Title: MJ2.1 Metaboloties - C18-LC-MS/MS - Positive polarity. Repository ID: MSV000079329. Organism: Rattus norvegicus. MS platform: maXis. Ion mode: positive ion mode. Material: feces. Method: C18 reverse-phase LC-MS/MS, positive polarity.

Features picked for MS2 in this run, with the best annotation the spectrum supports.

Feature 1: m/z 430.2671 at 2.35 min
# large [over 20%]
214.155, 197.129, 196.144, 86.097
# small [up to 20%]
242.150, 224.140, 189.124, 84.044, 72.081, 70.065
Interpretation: C19H36N5O6+; most likely C19H35N5O6 as [M+H]+. No structure assigned. Likely class: Polypeptides.
Assigned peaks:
242.150 C11H20N3O3+
224.140 C11H18N3O2+
214.155 C10H20N3O2+
197.129 C10H17N2O2+
196.144 C10H18N3O+
189.124 C8H17N2O3+
86.097 C5H12N+
84.044 C4H6NO+
72.081 C4H10N+
70.065 C4H8N+
Candidates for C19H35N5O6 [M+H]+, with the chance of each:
CC(C)CC(NC(=O)C(N)CCC(N)=O)C(=O)NC(CC(C)C)C(=O)NCC(=O)O 17%
none of these 83%

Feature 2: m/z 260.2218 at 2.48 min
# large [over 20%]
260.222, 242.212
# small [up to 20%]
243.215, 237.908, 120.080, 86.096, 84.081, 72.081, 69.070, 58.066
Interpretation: The ion is C14H30NO3+.
Assigned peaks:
260.222 C14H30NO3+ precursor
242.212 C14H28NO2+ loss of H2O
120.080 C8H10N+
86.096 C5H12N+
84.081 C5H10N+
72.081 C4H10N+
69.070 C5H9+
58.066 C3H8N+

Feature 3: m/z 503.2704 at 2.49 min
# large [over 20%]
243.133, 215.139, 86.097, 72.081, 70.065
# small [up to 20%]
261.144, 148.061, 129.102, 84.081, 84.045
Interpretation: The ion is C22H39N4O9+. Likely class: Polypeptides.
Assigned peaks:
261.144 C11H21N2O5+
243.133 C11H19N2O4+
215.139 C10H19N2O3+
148.061 C5H10NO4+
129.102 C6H13N2O+
86.097 C5H12N+
84.081 C5H10N+
84.045 C4H6NO+
72.081 C4H10N+
70.065 C4H8N+

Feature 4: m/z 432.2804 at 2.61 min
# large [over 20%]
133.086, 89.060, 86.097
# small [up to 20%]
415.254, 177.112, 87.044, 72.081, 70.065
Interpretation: The ion is C18H42NO10+. Likely class: Organooxygen compounds.
Assigned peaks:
415.254 C18H39O10+ loss of NH3
177.112 C8H17O4+
133.086 C6H13O3+
89.060 C4H9O2+
87.044 C4H7O2+

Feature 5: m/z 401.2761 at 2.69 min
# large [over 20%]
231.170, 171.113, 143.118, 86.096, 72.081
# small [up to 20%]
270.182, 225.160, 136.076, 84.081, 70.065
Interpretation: C19H37N4O5+; most likely C19H36N4O5 as [M+H]+. No structure assigned.
Assigned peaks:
270.182 C13H24N3O3+
231.170 C11H23N2O3+
225.160 C12H21N2O2+
171.113 C8H15N2O2+
143.118 C7H15N2O+
136.076 C8H10NO+
86.096 C5H12N+
84.081 C5H10N+
72.081 C4H10N+
70.065 C4H8N+
Candidates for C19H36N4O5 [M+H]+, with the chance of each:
CC(C)CC(NC(=O)C(NC(=O)C(C)NC(=O)C(N)C(C)C)C(C)C)C(=O)O (in silico) 14%
CCC(C)C(NC(=O)C(NC(=O)C(C)NC(=O)C(N)C(C)C)C(C)C)C(=O)O 11%
none of these 75%

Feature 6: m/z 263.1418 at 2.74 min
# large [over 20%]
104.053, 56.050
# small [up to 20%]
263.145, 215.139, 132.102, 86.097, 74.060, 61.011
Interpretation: The ion is C11H23N2O3S+. Likely class: Carboxylic acids and derivatives.
Assigned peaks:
263.145 C11H23N2O3S+ precursor
215.139 C10H19N2O3+ loss of CH4S
132.102 C6H14NO2+
104.053 C4H10NS+
86.097 C5H12N+
74.060 C3H8NO+
61.011 C2H5S+
56.050 C3H6N+

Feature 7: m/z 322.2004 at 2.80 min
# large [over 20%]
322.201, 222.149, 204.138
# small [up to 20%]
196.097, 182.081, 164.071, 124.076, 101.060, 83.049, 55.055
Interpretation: The ion is C18H28NO4+.
Assigned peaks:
322.201 C18H28NO4+ precursor
222.149 C13H20NO2+
204.138 C13H18NO+
196.097 C10H14NO3+
182.081 C9H12NO3+
164.071 C9H10NO2+
124.076 C7H10NO+
101.060 C5H9O2+
83.049 C5H7O+
55.055 C4H7+

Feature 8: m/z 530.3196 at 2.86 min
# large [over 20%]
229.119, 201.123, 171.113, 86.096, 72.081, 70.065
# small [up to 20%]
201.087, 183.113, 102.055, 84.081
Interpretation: C24H44N5O8+; most likely C24H43N5O8 as [M+H]+. No structure assigned. Likely class: Carboxylic acids and derivatives.
Assigned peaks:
229.119 C10H17N2O4+
201.123 C9H17N2O3+
201.087 C8H13N2O4+
183.113 C9H15N2O2+
171.113 C8H15N2O2+
102.055 C4H8NO2+
86.096 C5H12N+
84.081 C5H10N+
72.081 C4H10N+
70.065 C4H8N+

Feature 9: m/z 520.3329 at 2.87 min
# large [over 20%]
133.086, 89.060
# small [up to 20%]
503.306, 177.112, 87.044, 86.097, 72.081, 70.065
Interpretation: The ion is C22H50NO12+. Likely class: Organooxygen compounds.
Assigned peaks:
503.306 C22H47O12+ loss of NH3
177.112 C8H17O4+
133.086 C6H13O3+
89.060 C4H9O2+
87.044 C4H7O2+

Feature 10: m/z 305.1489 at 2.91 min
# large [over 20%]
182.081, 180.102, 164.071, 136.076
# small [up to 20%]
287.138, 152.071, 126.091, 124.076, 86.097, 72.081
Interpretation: The ion is C16H21N2O4+. Likely class: Pyridines and derivatives.
Assigned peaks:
287.138 C16H19N2O3+ loss of H2O
182.081 C9H12NO3+
180.102 C10H14NO2+
164.071 C9H10NO2+
152.071 C8H10NO2+
136.076 C8H10NO+
126.091 C7H12NO+
124.076 C7H10NO+
86.097 C5H12N+
72.081 C4H10N+

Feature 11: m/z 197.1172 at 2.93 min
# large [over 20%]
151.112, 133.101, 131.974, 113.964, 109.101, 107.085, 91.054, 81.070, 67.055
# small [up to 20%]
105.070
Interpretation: The ion is C11H17O3+.
Assigned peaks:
151.112 C10H15O+ loss of CH2O2
133.101 C10H13+ loss of CH2O2 + H2O
109.101 C8H13+ loss of C3H4O3
107.085 C8H11+ loss of C3H6O3
105.070 C8H9+ loss of C3H8O3
91.054 C7H7+
81.070 C6H9+
67.055 C5H7+
Candidates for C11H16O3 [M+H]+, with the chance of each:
Loliolide, CC1(C)CC(O)CC2(C)OC(=O)C=C12 26%
1-oxacyclododec-9-ene-2,12-dione, O=C1CC=CCCCCCCC(=O)O1 4%
none of these 70%

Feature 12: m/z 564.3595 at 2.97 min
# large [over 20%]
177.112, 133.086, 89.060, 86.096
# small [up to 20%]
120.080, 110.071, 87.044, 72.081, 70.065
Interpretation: The ion is C24H54NO13+. Likely class: Organooxygen compounds.
Assigned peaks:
177.112 C8H17O4+
133.086 C6H13O3+
89.060 C4H9O2+
87.044 C4H7O2+

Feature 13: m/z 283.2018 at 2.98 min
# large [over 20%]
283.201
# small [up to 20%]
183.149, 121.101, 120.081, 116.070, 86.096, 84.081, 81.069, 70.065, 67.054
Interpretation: C15H27N2O3+; most likely C15H26N2O3 as [M+H]+. No structure assigned.
Assigned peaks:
283.201 C15H27N2O3+ precursor
183.149 C10H19N2O+
121.101 C9H13+
120.081 C8H10N+
116.070 C5H10NO2+
86.096 C5H12N+
84.081 C5H10N+
81.069 C6H9+
70.065 C4H8N+
67.054 C5H7+

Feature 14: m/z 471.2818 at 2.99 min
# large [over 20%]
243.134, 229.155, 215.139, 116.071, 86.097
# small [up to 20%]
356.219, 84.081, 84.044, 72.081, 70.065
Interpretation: C22H39N4O7+; most likely C22H38N4O7 as [M+H]+. No structure assigned.
Assigned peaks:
356.219 C17H30N3O5+
243.134 C11H19N2O4+
229.155 C11H21N2O3+
215.139 C10H19N2O3+
116.071 C5H10NO2+
86.097 C5H12N+
84.081 C5H10N+
84.044 C4H6NO+
72.081 C4H10N+
70.065 C4H8N+

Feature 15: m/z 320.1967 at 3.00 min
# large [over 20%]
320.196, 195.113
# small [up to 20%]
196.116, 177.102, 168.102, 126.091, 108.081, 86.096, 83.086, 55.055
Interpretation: The ion is C17H26N3O3+. Another ion of the same compound would help confirm this.
Assigned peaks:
320.196 C17H26N3O3+ precursor
195.113 C10H15N2O2+
177.102 C10H13N2O+
168.102 C9H14NO2+
126.091 C7H12NO+
108.081 C7H10N+
86.096 C5H12N+
83.086 C6H11+
55.055 C4H7+

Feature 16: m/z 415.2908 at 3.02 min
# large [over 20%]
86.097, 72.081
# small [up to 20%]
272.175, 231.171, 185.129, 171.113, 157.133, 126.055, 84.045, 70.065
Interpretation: C20H39N4O5+; most likely C20H38N4O5 as [M+H]+. No structure assigned. Likely class: Polypeptides.
Assigned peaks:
231.171 C11H23N2O3+
185.129 C9H17N2O2+
171.113 C8H15N2O2+
157.133 C8H17N2O+
126.055 C6H8NO2+
86.097 C5H12N+
84.045 C4H6NO+
72.081 C4H10N+
70.065 C4H8N+
Candidates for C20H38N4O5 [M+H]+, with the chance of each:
CCC(C)C(NC(=O)C(NC(=O)C(NC(=O)C(C)N)C(C)CC)C(C)C)C(=O)O (in silico) 7%
CCC(C)C(NC(=O)C(C)N)C(=O)NC(C(=O)NC(CC(C)C)C(=O)O)C(C)C (in silico) 3%
none of these 90%

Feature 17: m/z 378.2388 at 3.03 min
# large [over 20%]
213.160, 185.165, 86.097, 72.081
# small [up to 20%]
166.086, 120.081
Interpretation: C20H32N3O4+; most likely C20H31N3O4 as [M+H]+. No structure assigned. Likely class: Polypeptides.
Assigned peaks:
213.160 C11H21N2O2+
185.165 C10H21N2O+
166.086 C9H12NO2+
120.081 C8H10N+
86.097 C5H12N+
72.081 C4H10N+
Candidates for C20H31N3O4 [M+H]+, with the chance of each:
Ile-Val-Phe, CCC(C)C(N)C(=O)NC(C(=O)NC(Cc1ccccc1)C(=O)O)C(C)C 44%
Leu-Val-Phe, CC(C)CC(N)C(=O)NC(C(=O)NC(Cc1ccccc1)C(=O)O)C(C)C 4%
Val-Ile-Phe, CCC(C)C(NC(=O)C(N)C(C)C)C(=O)NC(Cc1ccccc1)C(=O)O 3%
none of these 49%

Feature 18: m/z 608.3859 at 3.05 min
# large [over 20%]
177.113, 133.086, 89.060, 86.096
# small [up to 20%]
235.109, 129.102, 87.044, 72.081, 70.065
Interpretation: The ion is C26H58NO14+. Likely class: Organooxygen compounds.
Assigned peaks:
177.113 C8H17O4+
133.086 C6H13O3+
89.060 C4H9O2+
87.044 C4H7O2+

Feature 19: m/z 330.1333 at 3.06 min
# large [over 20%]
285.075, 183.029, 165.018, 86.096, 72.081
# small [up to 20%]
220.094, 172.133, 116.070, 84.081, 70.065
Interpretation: C18H20NO5+; most likely C18H19NO5 as [M+H]+. No structure assigned.
Assigned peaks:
285.075 C16H13O5+ loss of C2H7N
183.029 C8H7O5+
165.018 C8H5O4+
116.070 C5H10NO2+
86.096 C5H12N+
84.081 C5H10N+
72.081 C4H10N+
70.065 C4H8N+
Candidates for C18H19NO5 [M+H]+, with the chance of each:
CN(C)Cc1c(O)cc2c(c1O)C(=O)CC(c1ccc(O)cc1)O2 (in silico) 14%
CN(C)Cc1c(O)cc(O)c2c1OC(c1ccc(O)cc1)CC2=O (in silico) 3%
none of these 83%

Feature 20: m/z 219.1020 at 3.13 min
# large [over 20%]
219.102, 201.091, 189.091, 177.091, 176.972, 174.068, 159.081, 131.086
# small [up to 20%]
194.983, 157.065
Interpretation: The ion is C13H15O3+.
Assigned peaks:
219.102 C13H15O3+ precursor
201.091 C13H13O2+ loss of H2O
189.091 C12H13O2+ loss of CH2O
177.091 C11H13O2+ loss of C2H2O
174.068 C11H10O2+•
159.081 C11H11O+ loss of C2H4O2
157.065 C11H9O+ loss of C2H6O2
131.086 C10H11+ loss of C3H4O3

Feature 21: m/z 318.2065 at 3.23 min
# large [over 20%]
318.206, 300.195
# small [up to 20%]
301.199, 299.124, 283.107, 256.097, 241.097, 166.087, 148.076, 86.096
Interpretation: The ion is C19H28NO3+.
Assigned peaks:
318.206 C19H28NO3+ precursor
300.195 C19H26NO2+ loss of H2O
166.087 C9H12NO2+
148.076 C9H10NO+
86.096 C5H12N+

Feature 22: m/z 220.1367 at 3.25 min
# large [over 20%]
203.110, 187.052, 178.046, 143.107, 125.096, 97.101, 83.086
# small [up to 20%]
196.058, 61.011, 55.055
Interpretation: The ion is C10H22NO2S+. Likely class: Lactones.
Assigned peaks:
203.110 C10H19O2S+ loss of NH3
143.107 C8H15O2+ loss of C2H7NS
125.096 C8H13O+ loss of C2H9NOS
97.101 C7H13+
83.086 C6H11+
61.011 C2H5S+
55.055 C4H7+

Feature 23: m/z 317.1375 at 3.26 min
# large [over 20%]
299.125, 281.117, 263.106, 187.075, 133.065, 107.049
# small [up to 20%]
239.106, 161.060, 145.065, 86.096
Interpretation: Level 4: C18H21O5+.
Assigned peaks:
281.117 C18H17O3+ loss of 2 H2O
263.106 C18H15O2+ loss of 3 H2O
239.106 C16H15O2+ loss of C2H6O3
187.075 C12H11O2+
161.060 C10H9O2+
145.065 C10H9O+
133.065 C9H9O+
107.049 C7H7O+

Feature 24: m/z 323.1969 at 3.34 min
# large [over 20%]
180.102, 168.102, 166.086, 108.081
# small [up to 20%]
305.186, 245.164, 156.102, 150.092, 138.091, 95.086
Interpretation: Ion formula probably C17H27N2O4+.
Assigned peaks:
305.186 C17H25N2O3+ loss of H2O
245.164 C15H21N2O+ loss of C2H6O3
180.102 C10H14NO2+
168.102 C9H14NO2+
166.086 C9H12NO2+
156.102 C8H14NO2+
150.092 C9H12NO+
138.091 C8H12NO+
108.081 C7H10N+
95.086 C7H11+

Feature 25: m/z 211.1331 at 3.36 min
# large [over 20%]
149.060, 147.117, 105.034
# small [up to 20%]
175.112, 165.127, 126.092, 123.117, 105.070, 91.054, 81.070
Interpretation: The ion is C12H19O3+.
Assigned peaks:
175.112 C12H15O+ loss of 2 H2O
165.127 C11H17O+ loss of CH2O2
149.060 C9H9O2+ loss of C3H10O
147.117 C11H15+ loss of CH2O2 + H2O
123.117 C9H15+ loss of C3H4O3
105.070 C8H9+
105.034 C7H5O+
91.054 C7H7+
81.070 C6H9+

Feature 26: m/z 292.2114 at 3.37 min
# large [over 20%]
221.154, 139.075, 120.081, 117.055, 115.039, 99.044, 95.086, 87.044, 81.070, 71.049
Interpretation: The ion is C14H30NO5+.
Assigned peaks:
221.154 C14H21O2+ loss of H9NO3
139.075 C8H11O2+
117.055 C5H9O3+
115.039 C5H7O3+
99.044 C5H7O2+
95.086 C7H11+
87.044 C4H7O2+
81.070 C6H9+
71.049 C4H7O+

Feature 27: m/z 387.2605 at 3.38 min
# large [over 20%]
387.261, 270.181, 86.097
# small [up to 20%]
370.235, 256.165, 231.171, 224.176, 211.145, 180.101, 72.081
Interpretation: C18H35N4O5+; most likely C18H34N4O5 as [M+H]+. No structure assigned. Likely class: Carboxylic acids and derivatives.
Assigned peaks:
387.261 C18H35N4O5+ precursor
370.235 C18H32N3O5+ loss of NH3
270.181 C13H24N3O3+
256.165 C12H22N3O3+
231.171 C11H23N2O3+
224.176 C12H22N3O+
211.145 C11H19N2O2+
180.101 C10H14NO2+
86.097 C5H12N+
72.081 C4H10N+

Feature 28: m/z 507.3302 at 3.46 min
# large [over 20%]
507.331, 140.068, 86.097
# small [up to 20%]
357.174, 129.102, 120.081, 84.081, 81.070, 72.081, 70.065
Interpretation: Level 4: C28H41F3N4O | [M+H]+.
Assigned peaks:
507.331 C28H42F3N4O+ precursor
140.068 C5H9F3N+
129.102 C6H13N2O+
120.081 C8H10N+
86.097 C5H12N+
84.081 C5H10N+
81.070 C6H9+
72.081 C4H10N+
70.065 C4H8N+

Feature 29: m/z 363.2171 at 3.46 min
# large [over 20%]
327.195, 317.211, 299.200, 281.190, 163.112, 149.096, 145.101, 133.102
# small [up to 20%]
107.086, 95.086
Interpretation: C21H31O5+; most likely C21H30O5 as [M+H]+. No structure assigned.
Assigned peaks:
327.195 C21H27O3+ loss of 2 H2O
317.211 C20H29O3+ loss of CH2O2
299.200 C20H27O2+ loss of CH2O2 + H2O
281.190 C20H25O+ loss of CH6O4
163.112 C11H15O+
149.096 C10H13O+
145.101 C11H13+
133.102 C10H13+
107.086 C8H11+
95.086 C7H11+

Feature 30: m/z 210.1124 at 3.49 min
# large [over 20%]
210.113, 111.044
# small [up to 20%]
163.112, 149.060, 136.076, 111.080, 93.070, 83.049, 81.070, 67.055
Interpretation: The ion is C11H16NO3+.
Assigned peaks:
210.113 C11H16NO3+ precursor
149.060 C9H9O2+ loss of C2H7NO
136.076 C8H10NO+ loss of C3H6O2
111.080 C7H11O+ loss of C4H5NO2
111.044 C6H7O2+ loss of C5H9NO
93.070 C7H9+
83.049 C5H7O+
81.070 C6H9+
67.055 C5H7+

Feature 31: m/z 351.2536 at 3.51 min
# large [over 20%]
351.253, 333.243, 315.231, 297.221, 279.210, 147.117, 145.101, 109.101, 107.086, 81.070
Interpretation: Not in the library, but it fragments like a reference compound (CC(CCC(=O)O)C1CCC2C3C(=O)C(O)C4CC(O)CCC4(C)C3CCC12C) offset by -56.0262 = -C3H4O. Ion C21H35O4+, neutral C21H34O4. The link is tentative.
Assigned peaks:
351.253 C21H35O4+ precursor
333.243 C21H33O3+ loss of H2O
315.231 C21H31O2+ loss of 2 H2O
297.221 C21H29O+ loss of 3 H2O
279.210 C21H27+ loss of H8O4
147.117 C11H15+
145.101 C11H13+
109.101 C8H13+
107.086 C8H11+
81.070 C6H9+

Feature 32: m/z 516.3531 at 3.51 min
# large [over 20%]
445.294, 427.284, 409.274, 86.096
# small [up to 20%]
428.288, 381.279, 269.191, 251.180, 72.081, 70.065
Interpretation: The ion is C27H50NO8+. Likely class: Steroids and steroid derivatives.
Assigned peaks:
445.294 C27H41O5+ loss of H9NO3
427.284 C27H39O4+ loss of H11NO4
381.279 C26H37O2+
269.191 C19H25O+
251.180 C19H23+

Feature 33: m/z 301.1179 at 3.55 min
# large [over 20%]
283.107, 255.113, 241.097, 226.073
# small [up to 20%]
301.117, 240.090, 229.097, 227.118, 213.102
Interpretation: The ion is C16H17N2O4+.
Assigned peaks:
301.117 C16H17N2O4+ precursor
283.107 C16H15N2O3+ loss of H2O
255.113 C15H15N2O2+ loss of CH2O2
241.097 C14H13N2O2+ loss of C2H4O2
240.090 C14H12N2O2+•
229.097 C13H13N2O2+ loss of C3H4O2
227.118 C14H15N2O+ loss of C2H2O3
226.073 C13H10N2O2+•
213.102 C13H13N2O+ loss of C3H4O3

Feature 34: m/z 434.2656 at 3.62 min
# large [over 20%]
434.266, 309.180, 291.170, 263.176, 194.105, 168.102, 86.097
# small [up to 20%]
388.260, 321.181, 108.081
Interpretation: The ion is C23H36N3O5+.
Assigned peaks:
434.266 C23H36N3O5+ precursor
388.260 C22H34N3O3+ loss of CH2O2
321.181 C17H25N2O4+
309.180 C16H25N2O4+
291.170 C16H23N2O3+
263.176 C15H23N2O2+
194.105 C10H14N2O2+•
168.102 C9H14NO2+
108.081 C7H10N+
86.097 C5H12N+

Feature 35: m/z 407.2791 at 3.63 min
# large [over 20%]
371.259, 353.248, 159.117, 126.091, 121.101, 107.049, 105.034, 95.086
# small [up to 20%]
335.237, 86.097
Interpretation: Formula only (level 4): ion C24H39O5+; adduct uncertain.
Assigned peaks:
371.259 C24H35O3+ loss of 2 H2O
353.248 C24H33O2+ loss of 3 H2O
335.237 C24H31O+ loss of H8O4
159.117 C12H15+
121.101 C9H13+
107.049 C7H7O+
105.034 C7H5O+
95.086 C7H11+

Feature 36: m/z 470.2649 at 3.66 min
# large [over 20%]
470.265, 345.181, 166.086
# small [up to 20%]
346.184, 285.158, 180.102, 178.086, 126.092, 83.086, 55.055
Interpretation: The ion is C26H36N3O5+. May be an in-source fragment.
Assigned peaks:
470.265 C26H36N3O5+ precursor
345.181 C19H25N2O4+
285.158 C17H21N2O2+
180.102 C10H14NO2+
178.086 C10H12NO2+
166.086 C9H12NO2+
126.092 C7H12NO+
83.086 C6H11+
55.055 C4H7+

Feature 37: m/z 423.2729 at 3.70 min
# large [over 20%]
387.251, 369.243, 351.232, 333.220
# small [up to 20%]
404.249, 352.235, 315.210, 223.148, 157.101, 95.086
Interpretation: Level 3: related to the [M+H]+ ion of 3alpha,6beta,7beta,12alpha-Tetrahydroxy-5beta-cholan-24-oic Acid, CC(CCC(=O)O)C1CCC2C3C(O)C(O)C4CC(O)CCC4(C)C3CC(O)C12C, with -H2 (-2.0157 Da). That gives C24H38O6 ([M+H]+). Treat the relationship as a lead only.
Assigned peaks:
387.251 C24H35O4+ loss of 2 H2O
369.243 C24H33O3+ loss of 3 H2O
351.232 C24H31O2+ loss of H8O4
333.220 C24H29O+ loss of H10O5
223.148 C17H19+
157.101 C12H13+

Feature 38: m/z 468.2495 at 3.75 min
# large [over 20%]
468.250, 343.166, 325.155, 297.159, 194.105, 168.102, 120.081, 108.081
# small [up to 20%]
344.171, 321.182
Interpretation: Ion formula probably C26H34N3O5+.
Assigned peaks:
468.250 C26H34N3O5+ precursor
343.166 C19H23N2O4+
325.155 C19H21N2O3+
321.182 C17H25N2O4+
297.159 C18H21N2O2+
194.105 C10H14N2O2+•
168.102 C9H14NO2+
120.081 C8H10N+
108.081 C7H10N+
